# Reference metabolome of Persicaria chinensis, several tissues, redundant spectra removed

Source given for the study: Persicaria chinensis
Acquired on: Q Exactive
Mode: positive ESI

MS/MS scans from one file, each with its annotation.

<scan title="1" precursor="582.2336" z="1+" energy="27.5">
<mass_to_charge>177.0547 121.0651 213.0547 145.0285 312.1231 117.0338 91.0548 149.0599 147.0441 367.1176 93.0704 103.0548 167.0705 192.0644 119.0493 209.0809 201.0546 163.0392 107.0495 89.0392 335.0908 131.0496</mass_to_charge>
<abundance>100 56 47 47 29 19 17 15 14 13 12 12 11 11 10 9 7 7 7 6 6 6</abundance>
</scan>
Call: Tentative composition C31H36NO10+. Confidence 0.83.
Peaks: 89.0392 = C7H5+ | 91.0548 = C7H7+ | 93.0704 = C7H9+ | 103.0548 = C8H7+ | 107.0495 = C7H7O+ | 117.0338 = C8H5O+ | 119.0493 = C8H7O+ | 121.0651 = C8H9O+ | 131.0496 = C9H7O+ | 145.0285 = C9H5O2+ | 147.0441 = C9H7O2+ | 149.0599 = C9H9O2+ | 163.0392 = C9H7O3+ | 167.0705 = C9H11O3+ | 177.0547 = C10H9O3+ | 201.0546 = C12H9O3+ | 209.0809 = C11H13O4+ | 213.0547 = C13H9O3+ | 312.1231 = C18H18NO4+ | 367.1176 = C21H19O6+

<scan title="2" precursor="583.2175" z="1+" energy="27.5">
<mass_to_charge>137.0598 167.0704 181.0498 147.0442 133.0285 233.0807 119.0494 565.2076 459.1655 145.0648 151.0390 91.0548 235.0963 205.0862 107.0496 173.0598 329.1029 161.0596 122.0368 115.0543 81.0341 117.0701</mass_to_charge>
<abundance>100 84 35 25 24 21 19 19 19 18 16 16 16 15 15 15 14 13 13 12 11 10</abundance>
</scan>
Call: Composition C31H35O11+; not identified further. Confidence 1.00.
Peaks: 81.0341 = C5H5O+ | 91.0548 = C7H7+ | 107.0496 = C7H7O+ | 115.0543 = C9H7+ | 117.0701 = C9H9+ | 119.0494 = C8H7O+ | 122.0368 = C7H6O2+• | 133.0285 = C8H5O2+ | 137.0598 = C8H9O2+ | 145.0648 = C10H9O+ | 147.0442 = C9H7O2+ | 151.0390 = C8H7O3+ | 161.0596 = C10H9O2+ | 167.0704 = C9H11O3+ | 173.0598 = C11H9O2+ | 181.0498 = C9H9O4+ | 205.0862 = C12H13O3+ | 233.0807 = C13H13O4+ | 235.0963 = C13H15O4+ | 329.1029 = C18H17O6+ | 459.1655 = C24H27O9+ | 565.2076 = C31H33O10+ (loss of H2O)

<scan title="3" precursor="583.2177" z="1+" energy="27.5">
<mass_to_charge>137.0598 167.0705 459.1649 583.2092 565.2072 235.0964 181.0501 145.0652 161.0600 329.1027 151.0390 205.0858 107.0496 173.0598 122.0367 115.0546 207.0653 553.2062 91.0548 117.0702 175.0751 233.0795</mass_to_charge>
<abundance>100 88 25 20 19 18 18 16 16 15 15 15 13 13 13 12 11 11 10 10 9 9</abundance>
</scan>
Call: Composition C31H35O11+; not identified further. Confidence 1.00.
Peaks: 91.0548 = C7H7+ | 107.0496 = C7H7O+ | 115.0546 = C9H7+ | 117.0702 = C9H9+ | 122.0367 = C7H6O2+• | 137.0598 = C8H9O2+ | 145.0652 = C10H9O+ | 151.0390 = C8H7O3+ | 161.0600 = C10H9O2+ | 167.0705 = C9H11O3+ | 173.0598 = C11H9O2+ | 175.0751 = C11H11O2+ | 181.0501 = C9H9O4+ | 205.0858 = C12H13O3+ | 207.0653 = C11H11O4+ | 235.0964 = C13H15O4+ | 329.1027 = C18H17O6+ | 459.1649 = C24H27O9+ | 553.2062 = C30H33O10+ (loss of CH2O) | 565.2072 = C31H33O10+ (loss of H2O)

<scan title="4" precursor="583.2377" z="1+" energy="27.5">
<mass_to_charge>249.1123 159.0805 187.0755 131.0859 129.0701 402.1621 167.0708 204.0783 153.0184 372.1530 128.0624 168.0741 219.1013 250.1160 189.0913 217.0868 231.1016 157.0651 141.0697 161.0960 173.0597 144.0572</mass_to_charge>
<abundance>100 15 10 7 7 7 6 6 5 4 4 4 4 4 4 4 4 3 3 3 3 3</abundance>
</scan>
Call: C28H39O13+; most likely C28H38O13 as [M+H]+. No structure assigned. Confidence 1.00.
Peaks: 129.0701 = C10H9+ | 131.0859 = C10H11+ | 153.0184 = C7H5O4+ | 159.0805 = C11H11O+ | 167.0708 = C9H11O3+ | 187.0755 = C12H11O2+ | 219.1013 = C13H15O3+ | 249.1123 = C14H17O4+
Chance of each structure for C28H38O13 [M+H]+: Lyoniresinol 9'-glucoside, COc1cc(C2c3c(cc(OC)c(O)c3OC)CC(CO)C2COC2OC(CO)C(O)C(O)C2O)cc(OC)c1O (30%) | Lyoniresinol 9-glucoside, COc1cc(C2c3c(cc(OC)c(O)c3OC)CC(COC3OC(CO)C(O)C(O)C3O)C2CO)cc(OC)c1O (10%) | 5,5'-Dimethoxylariciresinol 4-O-glucoside, COc1cc(CC2COC(c3cc(OC)c(OC4OC(CO)C(O)C(O)C4O)c(OC)c3)C2CO)cc(OC)c1O (7%) | COc1cc(C2c3c(cc(OC)c(OC)c3O)CC(CO)C2COC2OC(CO)C(O)C(O)C2O)cc(OC)c1O (5%) | Tortoside B (Manglieside E), COc1cc(C2OCC(Cc3cc(OC)c(OC4OC(CO)C(O)C(O)C4O)c(OC)c3)C2CO)cc(OC)c1O (5%) | something else (43%)

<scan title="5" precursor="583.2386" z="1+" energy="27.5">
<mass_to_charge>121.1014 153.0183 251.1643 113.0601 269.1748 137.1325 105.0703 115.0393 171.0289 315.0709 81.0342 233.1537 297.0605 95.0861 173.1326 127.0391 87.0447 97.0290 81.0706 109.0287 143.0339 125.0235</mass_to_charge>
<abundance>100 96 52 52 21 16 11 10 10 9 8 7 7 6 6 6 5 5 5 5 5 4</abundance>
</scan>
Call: Composition C28H39O13+; not identified further. Confidence 1.00.
Peaks: 81.0342 = C5H5O+ | 81.0706 = C6H9+ | 87.0447 = C4H7O2+ | 95.0861 = C7H11+ | 97.0290 = C5H5O2+ | 105.0703 = C8H9+ | 109.0287 = C6H5O2+ | 113.0601 = C6H9O2+ | 115.0393 = C5H7O3+ | 121.1014 = C9H13+ | 125.0235 = C6H5O3+ | 127.0391 = C6H7O3+ | 137.1325 = C10H17+ | 143.0339 = C6H7O4+ | 153.0183 = C7H5O4+ | 171.0289 = C7H7O5+ | 173.1326 = C13H17+ | 233.1537 = C15H21O2+ | 251.1643 = C15H23O3+ | 269.1748 = C15H25O4+ | 297.0605 = C13H13O8+ | 315.0709 = C13H15O9+

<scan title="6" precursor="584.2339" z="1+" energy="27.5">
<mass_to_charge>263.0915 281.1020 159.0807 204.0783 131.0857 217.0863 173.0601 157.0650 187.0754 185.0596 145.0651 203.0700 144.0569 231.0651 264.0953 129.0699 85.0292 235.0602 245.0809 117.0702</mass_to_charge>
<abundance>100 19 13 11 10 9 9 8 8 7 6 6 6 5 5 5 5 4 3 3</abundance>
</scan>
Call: C27H38NO13+; most likely C27H34O13 as [M+NH4]+. No structure assigned. Likely class: Lignan glycosides. Confidence 1.00.
Peaks: 85.0292 = C4H5O2+ | 129.0699 = C10H9+ | 131.0857 = C10H11+ | 145.0651 = C10H9O+ | 157.0650 = C11H9O+ | 159.0807 = C11H11O+ | 173.0601 = C11H9O2+ | 185.0596 = C12H9O2+ | 187.0754 = C12H11O2+ | 203.0700 = C12H11O3+ | 204.0783 = C12H12O3+• | 217.0863 = C13H13O3+ | 231.0651 = C13H11O4+ | 235.0602 = C12H11O5+ | 263.0915 = C14H15O5+ | 281.1020 = C14H17O6+

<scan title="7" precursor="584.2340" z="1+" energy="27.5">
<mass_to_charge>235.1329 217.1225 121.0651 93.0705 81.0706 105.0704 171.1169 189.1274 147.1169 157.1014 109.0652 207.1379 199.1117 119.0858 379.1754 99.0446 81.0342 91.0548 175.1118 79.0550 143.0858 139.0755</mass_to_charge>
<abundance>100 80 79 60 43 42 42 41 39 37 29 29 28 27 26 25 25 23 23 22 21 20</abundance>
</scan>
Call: Composition C27H38NO13+; not identified further. Confidence 0.93.
Peaks: 79.0550 = C6H7+ | 81.0342 = C5H5O+ | 81.0706 = C6H9+ | 91.0548 = C7H7+ | 93.0705 = C7H9+ | 99.0446 = C5H7O2+ | 105.0704 = C8H9+ | 109.0652 = C7H9O+ | 119.0858 = C9H11+ | 121.0651 = C8H9O+ | 139.0755 = C8H11O2+ | 143.0858 = C11H11+ | 147.1169 = C11H15+ | 157.1014 = C12H13+ | 171.1169 = C13H15+ | 175.1118 = C12H15O+ | 189.1274 = C13H17O+ | 199.1117 = C14H15O+ | 207.1379 = C13H19O2+ | 217.1225 = C14H17O2+ | 235.1329 = C14H19O3+ | 379.1754 = C20H27O7+

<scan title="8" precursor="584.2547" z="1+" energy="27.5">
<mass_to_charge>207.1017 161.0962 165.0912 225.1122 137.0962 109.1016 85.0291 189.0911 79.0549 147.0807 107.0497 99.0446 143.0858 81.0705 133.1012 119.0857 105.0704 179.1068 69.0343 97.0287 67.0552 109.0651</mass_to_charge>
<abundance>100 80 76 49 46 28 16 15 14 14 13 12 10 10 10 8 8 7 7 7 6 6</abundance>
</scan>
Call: C24H42NO15+; most likely C24H38O15 as [M+NH4]+. No structure assigned. Confidence 0.99.
Peaks: 67.0552 = C5H7+ | 69.0343 = C4H5O+ | 79.0549 = C6H7+ | 81.0705 = C6H9+ | 85.0291 = C4H5O2+ | 97.0287 = C5H5O2+ | 99.0446 = C5H7O2+ | 105.0704 = C8H9+ | 107.0497 = C7H7O+ | 109.0651 = C7H9O+ | 109.1016 = C8H13+ | 119.0857 = C9H11+ | 133.1012 = C10H13+ | 137.0962 = C9H13O+ | 143.0858 = C11H11+ | 147.0807 = C10H11O+ | 161.0962 = C11H13O+ | 165.0912 = C10H13O2+ | 179.1068 = C11H15O2+ | 189.0911 = C12H13O2+ | 207.1017 = C12H15O3+ | 225.1122 = C12H17O4+

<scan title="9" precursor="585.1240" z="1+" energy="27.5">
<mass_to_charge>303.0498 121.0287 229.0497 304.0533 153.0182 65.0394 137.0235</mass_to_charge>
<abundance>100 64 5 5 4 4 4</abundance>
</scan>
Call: Composition C28H25O14+; not identified further. Likely class: Flavonoids. Confidence 1.00.
Peaks: 121.0287 = C7H5O2+ | 229.0497 = C13H9O4+ | 303.0498 = C15H11O7+

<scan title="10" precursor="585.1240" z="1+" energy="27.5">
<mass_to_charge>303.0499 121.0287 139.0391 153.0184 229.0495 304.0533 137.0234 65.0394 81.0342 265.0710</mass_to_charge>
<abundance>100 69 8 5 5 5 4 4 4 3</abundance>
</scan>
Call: Composition C28H25O14+; not identified further. Likely class: Flavonoids. Confidence 1.00.
Peaks: 121.0287 = C7H5O2+ | 139.0391 = C7H7O3+ | 153.0184 = C7H5O4+ | 229.0495 = C13H9O4+ | 303.0499 = C15H11O7+

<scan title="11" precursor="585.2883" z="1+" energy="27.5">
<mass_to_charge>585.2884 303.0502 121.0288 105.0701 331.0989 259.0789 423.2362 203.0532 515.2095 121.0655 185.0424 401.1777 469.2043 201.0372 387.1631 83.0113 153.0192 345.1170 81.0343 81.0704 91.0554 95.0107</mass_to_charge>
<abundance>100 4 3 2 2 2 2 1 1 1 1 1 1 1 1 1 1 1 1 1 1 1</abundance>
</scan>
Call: C27H46NaO12+; most likely C27H46O12 as [M+Na]+. No structure assigned. Confidence 0.93.
Peaks: 81.0343 = C5H5O+ | 81.0704 = C6H9+ | 83.0113 = C2H4NaO2+ | 95.0107 = C3H4NaO2+ | 105.0701 = C8H9+ | 121.0288 = C7H5O2+ | 121.0655 = C8H9O+ | 153.0192 = C7H5O4+ | 185.0424 = C6H10NaO5+ | 201.0372 = C6H10NaO6+ | 203.0532 = C6H12NaO6+ | 259.0789 = C9H16NaO7+ | 303.0502 = C15H11O7+ | 345.1170 = C13H22NaO9+ | 387.1631 = C16H28NaO9+ | 401.1777 = C17H30NaO9+ | 423.2362 = C21H36NaO7+ | 469.2043 = C21H34NaO10+ | 515.2095 = C22H36NaO12+ (loss of C5H10) | 585.2884 = C27H46NaO12+ precursor

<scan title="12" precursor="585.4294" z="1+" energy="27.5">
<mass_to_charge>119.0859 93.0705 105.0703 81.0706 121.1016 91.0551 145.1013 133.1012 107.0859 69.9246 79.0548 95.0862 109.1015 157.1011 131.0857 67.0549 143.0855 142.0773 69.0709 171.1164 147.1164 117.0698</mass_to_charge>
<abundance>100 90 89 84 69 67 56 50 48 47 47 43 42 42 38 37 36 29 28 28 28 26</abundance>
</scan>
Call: C40H57O3+; most likely C40H56O3 as [M+H]+. No structure assigned. Likely class: Prenol lipids. Confidence 0.91.
Peaks: 67.0549 = C5H7+ | 69.0709 = C5H9+ | 79.0548 = C6H7+ | 81.0706 = C6H9+ | 91.0551 = C7H7+ | 93.0705 = C7H9+ | 95.0862 = C7H11+ | 105.0703 = C8H9+ | 107.0859 = C8H11+ | 109.1015 = C8H13+ | 117.0698 = C9H9+ | 119.0859 = C9H11+ | 121.1016 = C9H13+ | 131.0857 = C10H11+ | 133.1012 = C10H13+ | 142.0773 = C11H10+• | 143.0855 = C11H11+ | 145.1013 = C11H13+ | 147.1164 = C11H15+ | 157.1011 = C12H13+ | 171.1164 = C13H15+

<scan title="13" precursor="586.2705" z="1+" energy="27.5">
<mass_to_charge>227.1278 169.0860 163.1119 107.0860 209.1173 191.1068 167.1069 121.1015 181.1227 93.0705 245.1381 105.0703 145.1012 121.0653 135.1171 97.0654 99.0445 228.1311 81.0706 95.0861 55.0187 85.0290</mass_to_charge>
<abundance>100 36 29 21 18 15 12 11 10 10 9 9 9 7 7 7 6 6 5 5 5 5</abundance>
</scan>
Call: C24H44NO15+; most likely C24H40O15 as [M+NH4]+. No structure assigned. Confidence 0.98.
Peaks: 55.0187 = C3H3O+ | 81.0706 = C6H9+ | 85.0290 = C4H5O2+ | 93.0705 = C7H9+ | 95.0861 = C7H11+ | 97.0654 = C6H9O+ | 99.0445 = C5H7O2+ | 105.0703 = C8H9+ | 107.0860 = C8H11+ | 121.0653 = C8H9O+ | 121.1015 = C9H13+ | 135.1171 = C10H15+ | 145.1012 = C11H13+ | 163.1119 = C11H15O+ | 167.1069 = C10H15O2+ | 169.0860 = C9H13O3+ | 181.1227 = C11H17O2+ | 191.1068 = C12H15O2+ | 209.1173 = C12H17O3+ | 227.1278 = C12H19O4+ | 245.1381 = C12H21O5+

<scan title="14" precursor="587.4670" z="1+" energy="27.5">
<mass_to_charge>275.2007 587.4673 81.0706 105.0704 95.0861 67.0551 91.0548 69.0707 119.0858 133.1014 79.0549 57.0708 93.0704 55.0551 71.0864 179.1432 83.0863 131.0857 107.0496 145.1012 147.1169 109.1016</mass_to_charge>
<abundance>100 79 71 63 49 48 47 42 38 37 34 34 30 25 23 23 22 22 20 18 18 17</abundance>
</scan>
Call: Composition C37H63O5+; not identified further. Confidence 0.95.
Peaks: 55.0551 = C4H7+ | 57.0708 = C4H9+ | 67.0551 = C5H7+ | 69.0707 = C5H9+ | 71.0864 = C5H11+ | 79.0549 = C6H7+ | 81.0706 = C6H9+ | 83.0863 = C6H11+ | 91.0548 = C7H7+ | 93.0704 = C7H9+ | 95.0861 = C7H11+ | 105.0704 = C8H9+ | 107.0496 = C7H7O+ | 109.1016 = C8H13+ | 119.0858 = C9H11+ | 131.0857 = C10H11+ | 133.1014 = C10H13+ | 145.1012 = C11H13+ | 147.1169 = C11H15+ | 179.1432 = C12H19O+ | 275.2007 = C18H27O2+ | 587.4673 = C37H63O5+ precursor

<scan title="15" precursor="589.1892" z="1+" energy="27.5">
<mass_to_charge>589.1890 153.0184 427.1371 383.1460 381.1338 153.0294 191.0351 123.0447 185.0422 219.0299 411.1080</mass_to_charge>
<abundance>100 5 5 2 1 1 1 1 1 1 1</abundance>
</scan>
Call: C27H34NaO13+; most likely C27H34O13 as [M+Na]+. No structure assigned. Confidence 0.97.
Peaks: 123.0447 = C7H7O2+ | 153.0184 = C7H5O4+ | 185.0422 = C6H10NaO5+ | 191.0351 = C10H7O4+ | 219.0299 = C11H7O5+ | 381.1338 = C22H21O6+ | 383.1460 = C20H24NaO6+ | 427.1371 = C21H24NaO8+ | 589.1890 = C27H34NaO13+ precursor
Chance of each structure for C27H34O13 [M+Na]+: COc1cc(CC2C(=O)OCC2C(O)c2cc(OC)c(OC3OC(CO)C(O)C(O)C3O)c(OC)c2)ccc1O (30%) | something else (70%)

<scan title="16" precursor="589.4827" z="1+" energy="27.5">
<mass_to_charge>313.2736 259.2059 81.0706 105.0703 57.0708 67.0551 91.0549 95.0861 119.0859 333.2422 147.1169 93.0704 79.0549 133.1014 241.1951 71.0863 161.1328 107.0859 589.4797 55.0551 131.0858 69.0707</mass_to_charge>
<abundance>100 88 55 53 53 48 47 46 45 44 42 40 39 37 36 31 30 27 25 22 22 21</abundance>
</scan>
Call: C37H65O5+; most likely C37H64O5 as [M+H]+. No structure assigned. Likely class: Glycerolipids. Confidence 0.91.
Peaks: 55.0551 = C4H7+ | 57.0708 = C4H9+ | 67.0551 = C5H7+ | 69.0707 = C5H9+ | 71.0863 = C5H11+ | 79.0549 = C6H7+ | 81.0706 = C6H9+ | 91.0549 = C7H7+ | 93.0704 = C7H9+ | 95.0861 = C7H11+ | 105.0703 = C8H9+ | 107.0859 = C8H11+ | 119.0859 = C9H11+ | 131.0858 = C10H11+ | 133.1014 = C10H13+ | 147.1169 = C11H15+ | 161.1328 = C12H17+ | 241.1951 = C18H25+ | 259.2059 = C18H27O+ | 313.2736 = C19H37O3+ | 333.2422 = C21H33O3+ | 589.4797 = C37H65O5+ precursor

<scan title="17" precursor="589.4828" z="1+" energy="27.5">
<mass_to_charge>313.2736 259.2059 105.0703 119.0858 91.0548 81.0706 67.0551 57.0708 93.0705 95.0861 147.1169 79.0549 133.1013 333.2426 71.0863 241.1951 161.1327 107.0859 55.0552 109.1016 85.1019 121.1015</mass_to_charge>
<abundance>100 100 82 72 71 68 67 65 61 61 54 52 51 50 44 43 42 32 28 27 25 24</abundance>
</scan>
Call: C37H65O5+; most likely C37H64O5 as [M+H]+. No structure assigned. Likely class: Glycerolipids. Confidence 0.91.
Peaks: 55.0552 = C4H7+ | 57.0708 = C4H9+ | 67.0551 = C5H7+ | 71.0863 = C5H11+ | 79.0549 = C6H7+ | 81.0706 = C6H9+ | 85.1019 = C6H13+ | 91.0548 = C7H7+ | 93.0705 = C7H9+ | 95.0861 = C7H11+ | 105.0703 = C8H9+ | 107.0859 = C8H11+ | 109.1016 = C8H13+ | 119.0858 = C9H11+ | 121.1015 = C9H13+ | 133.1013 = C10H13+ | 147.1169 = C11H15+ | 161.1327 = C12H17+ | 241.1951 = C18H25+ | 259.2059 = C18H27O+ | 313.2736 = C19H37O3+ | 333.2426 = C21H33O3+

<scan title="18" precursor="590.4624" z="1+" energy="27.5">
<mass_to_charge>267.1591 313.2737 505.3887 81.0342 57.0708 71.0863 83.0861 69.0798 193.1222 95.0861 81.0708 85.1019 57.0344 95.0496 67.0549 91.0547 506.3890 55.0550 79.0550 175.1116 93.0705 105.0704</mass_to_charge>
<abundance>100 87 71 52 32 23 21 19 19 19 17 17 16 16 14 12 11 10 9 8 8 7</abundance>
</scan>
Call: C32H64NO8+; most likely C32H60O8 as [M+NH4]+. No structure assigned. Confidence 0.93.
Peaks: 55.0550 = C4H7+ | 57.0344 = C3H5O+ | 57.0708 = C4H9+ | 67.0549 = C5H7+ | 71.0863 = C5H11+ | 79.0550 = C6H7+ | 81.0342 = C5H5O+ | 81.0708 = C6H9+ | 83.0861 = C6H11+ | 85.1019 = C6H13+ | 91.0547 = C7H7+ | 93.0705 = C7H9+ | 95.0496 = C6H7O+ | 95.0861 = C7H11+ | 105.0704 = C8H9+ | 175.1116 = C12H15O+ | 193.1222 = C12H17O2+ | 267.1591 = C15H23O4+ | 313.2737 = C19H37O3+ | 505.3887 = C31H53O5+ (loss of CH11NO3)

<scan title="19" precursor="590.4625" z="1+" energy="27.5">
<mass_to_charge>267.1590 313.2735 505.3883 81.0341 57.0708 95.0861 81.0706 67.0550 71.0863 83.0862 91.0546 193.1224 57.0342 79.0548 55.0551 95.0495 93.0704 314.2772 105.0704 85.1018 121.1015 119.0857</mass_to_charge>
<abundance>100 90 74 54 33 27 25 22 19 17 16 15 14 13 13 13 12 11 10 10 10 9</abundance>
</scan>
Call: C32H64NO8+; most likely C32H60O8 as [M+NH4]+. No structure assigned. Confidence 0.93.
Peaks: 55.0551 = C4H7+ | 57.0342 = C3H5O+ | 57.0708 = C4H9+ | 67.0550 = C5H7+ | 71.0863 = C5H11+ | 79.0548 = C6H7+ | 81.0341 = C5H5O+ | 81.0706 = C6H9+ | 83.0862 = C6H11+ | 85.1018 = C6H13+ | 91.0546 = C7H7+ | 93.0704 = C7H9+ | 95.0495 = C6H7O+ | 95.0861 = C7H11+ | 105.0704 = C8H9+ | 119.0857 = C9H11+ | 121.1015 = C9H13+ | 193.1224 = C12H17O2+ | 267.1590 = C15H23O4+ | 313.2735 = C19H37O3+ | 505.3883 = C31H53O5+ (loss of CH11NO3)

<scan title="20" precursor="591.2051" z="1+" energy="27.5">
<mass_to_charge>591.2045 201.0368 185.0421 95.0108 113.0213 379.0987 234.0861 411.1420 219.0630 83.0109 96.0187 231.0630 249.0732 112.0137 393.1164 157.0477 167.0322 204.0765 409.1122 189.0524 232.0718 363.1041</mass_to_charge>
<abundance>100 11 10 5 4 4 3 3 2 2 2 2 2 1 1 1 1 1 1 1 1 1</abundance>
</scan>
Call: C27H36NaO13+; most likely C27H36O13 as [M+Na]+. No structure assigned. Confidence 0.95.
Peaks: 83.0109 = C2H4NaO2+ | 95.0108 = C3H4NaO2+ | 113.0213 = C3H6NaO3+ | 157.0477 = C5H10NaO4+ | 167.0322 = C6H8NaO4+ | 185.0421 = C6H10NaO5+ | 189.0524 = C9H10NaO3+ | 201.0368 = C6H10NaO6+ | 204.0765 = C10H13NaO3+• | 219.0630 = C10H12NaO4+ | 231.0630 = C11H12NaO4+ | 234.0861 = C11H15NaO4+• | 249.0732 = C11H14NaO5+ | 393.1164 = C17H22NaO9+ | 411.1420 = C21H24NaO7+ | 591.2045 = C27H36NaO13+ precursor

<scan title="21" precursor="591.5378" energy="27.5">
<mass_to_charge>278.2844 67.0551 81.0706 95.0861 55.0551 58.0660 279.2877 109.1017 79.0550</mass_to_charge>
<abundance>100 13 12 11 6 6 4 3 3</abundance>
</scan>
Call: Not annotated.

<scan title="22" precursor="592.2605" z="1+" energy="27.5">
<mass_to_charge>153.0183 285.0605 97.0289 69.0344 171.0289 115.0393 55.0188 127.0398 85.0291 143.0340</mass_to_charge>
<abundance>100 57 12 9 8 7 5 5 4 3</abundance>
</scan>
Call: C26H42NO14+; most likely C26H38O14 as [M+NH4]+. No structure assigned. Confidence 0.95.
Peaks: 55.0188 = C3H3O+ | 69.0344 = C4H5O+ | 85.0291 = C4H5O2+ | 97.0289 = C5H5O2+ | 115.0393 = C5H7O3+ | 127.0398 = C6H7O3+ | 153.0183 = C7H5O4+ | 171.0289 = C7H7O5+ | 285.0605 = C12H13O8+

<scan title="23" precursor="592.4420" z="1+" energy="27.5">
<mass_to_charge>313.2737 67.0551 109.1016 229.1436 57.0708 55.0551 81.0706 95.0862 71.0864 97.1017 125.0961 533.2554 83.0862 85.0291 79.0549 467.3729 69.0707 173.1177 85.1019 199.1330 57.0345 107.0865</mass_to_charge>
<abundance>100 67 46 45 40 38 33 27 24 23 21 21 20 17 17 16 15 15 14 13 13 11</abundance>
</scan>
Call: C31H62NO9+; most likely C31H58O9 as [M+NH4]+. No structure assigned. Confidence 0.96.
Peaks: 55.0551 = C4H7+ | 57.0345 = C3H5O+ | 57.0708 = C4H9+ | 67.0551 = C5H7+ | 69.0707 = C5H9+ | 71.0864 = C5H11+ | 79.0549 = C6H7+ | 81.0706 = C6H9+ | 83.0862 = C6H11+ | 85.0291 = C4H5O2+ | 85.1019 = C6H13+ | 95.0862 = C7H11+ | 97.1017 = C7H13+ | 107.0865 = C8H11+ | 109.1016 = C8H13+ | 125.0961 = C8H13O+ | 173.1177 = C9H17O3+ | 199.1330 = C11H19O3+ | 229.1436 = C12H21O4+ | 313.2737 = C19H37O3+ | 467.3729 = C28H51O5+

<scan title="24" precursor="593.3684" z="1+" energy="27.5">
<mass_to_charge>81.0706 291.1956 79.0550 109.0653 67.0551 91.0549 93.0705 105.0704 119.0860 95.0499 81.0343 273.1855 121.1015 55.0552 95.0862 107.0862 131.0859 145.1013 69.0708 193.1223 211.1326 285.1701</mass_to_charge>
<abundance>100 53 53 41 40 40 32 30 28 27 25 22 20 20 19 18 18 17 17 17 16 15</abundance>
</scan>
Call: Composition C33H53O9+; not identified further. Confidence 0.93.
Peaks: 55.0552 = C4H7+ | 67.0551 = C5H7+ | 69.0708 = C5H9+ | 79.0550 = C6H7+ | 81.0343 = C5H5O+ | 81.0706 = C6H9+ | 91.0549 = C7H7+ | 93.0705 = C7H9+ | 95.0499 = C6H7O+ | 95.0862 = C7H11+ | 105.0704 = C8H9+ | 107.0862 = C8H11+ | 109.0653 = C7H9O+ | 119.0860 = C9H11+ | 121.1015 = C9H13+ | 131.0859 = C10H11+ | 145.1013 = C11H13+ | 193.1223 = C12H17O2+ | 211.1326 = C12H19O3+ | 273.1855 = C18H25O2+ | 285.1701 = C15H25O5+ | 291.1956 = C18H27O3+

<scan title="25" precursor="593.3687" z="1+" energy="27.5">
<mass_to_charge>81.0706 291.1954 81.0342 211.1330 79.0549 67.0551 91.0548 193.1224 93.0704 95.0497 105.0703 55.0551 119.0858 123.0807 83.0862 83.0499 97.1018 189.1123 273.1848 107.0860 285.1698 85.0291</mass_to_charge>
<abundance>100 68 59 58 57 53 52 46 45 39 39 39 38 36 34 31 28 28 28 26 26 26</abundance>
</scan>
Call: Composition C33H53O9+; not identified further. Confidence 0.93.
Peaks: 55.0551 = C4H7+ | 67.0551 = C5H7+ | 79.0549 = C6H7+ | 81.0342 = C5H5O+ | 81.0706 = C6H9+ | 83.0499 = C5H7O+ | 83.0862 = C6H11+ | 85.0291 = C4H5O2+ | 91.0548 = C7H7+ | 93.0704 = C7H9+ | 95.0497 = C6H7O+ | 97.1018 = C7H13+ | 105.0703 = C8H9+ | 107.0860 = C8H11+ | 119.0858 = C9H11+ | 123.0807 = C8H11O+ | 189.1123 = C9H17O4+ | 193.1224 = C12H17O2+ | 211.1330 = C12H19O3+ | 273.1848 = C18H25O2+ | 285.1698 = C15H25O5+ | 291.1954 = C18H27O3+
